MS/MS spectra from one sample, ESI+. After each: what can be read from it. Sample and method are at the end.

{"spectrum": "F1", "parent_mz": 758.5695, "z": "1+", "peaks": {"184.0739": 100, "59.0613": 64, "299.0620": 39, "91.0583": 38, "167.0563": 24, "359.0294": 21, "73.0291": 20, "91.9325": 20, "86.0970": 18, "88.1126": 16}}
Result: [M+H]+ of PC 34:2, C42H80NO8P (rule-based lipid annotation). Retention 305 s.
Peak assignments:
- 73.0291 C3H5O2+
- 86.0970 C5H12N+
- 88.1126 C5H14N+
- 184.0739 C5H15NO4P+

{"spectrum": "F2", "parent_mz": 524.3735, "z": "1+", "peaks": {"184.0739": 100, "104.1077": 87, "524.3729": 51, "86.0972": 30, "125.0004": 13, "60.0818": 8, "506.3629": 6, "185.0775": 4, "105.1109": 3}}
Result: Level 3: LPC 18:0 | C26H54NO7P | [M+H]+. Retention 306 s.
Peak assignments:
- 60.0818 C3H10N+
- 86.0972 C5H12N+
- 104.1077 C5H14NO+
- 125.0004 C2H6O4P+
- 184.0739 C5H15NO4P+
- 506.3629 C26H53NO6P+
- 524.3729 C26H55NO7P+ precursor

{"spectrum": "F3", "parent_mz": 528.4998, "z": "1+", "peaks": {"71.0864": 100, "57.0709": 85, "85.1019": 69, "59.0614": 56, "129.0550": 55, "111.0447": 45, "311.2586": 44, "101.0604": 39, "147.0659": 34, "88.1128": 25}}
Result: Ion formula C32H66NO4+; adduct and structure open. Retention 303 s.
Peak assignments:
- 57.0709 C4H9+
- 71.0864 C5H11+
- 85.1019 C6H13+
- 101.0604 C5H9O2+
- 111.0447 C6H7O2+
- 129.0550 C6H9O3+
- 147.0659 C6H11O4+

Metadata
Organism or sample type: Homo sapiens
MS platform: Q-Exactive
Preparation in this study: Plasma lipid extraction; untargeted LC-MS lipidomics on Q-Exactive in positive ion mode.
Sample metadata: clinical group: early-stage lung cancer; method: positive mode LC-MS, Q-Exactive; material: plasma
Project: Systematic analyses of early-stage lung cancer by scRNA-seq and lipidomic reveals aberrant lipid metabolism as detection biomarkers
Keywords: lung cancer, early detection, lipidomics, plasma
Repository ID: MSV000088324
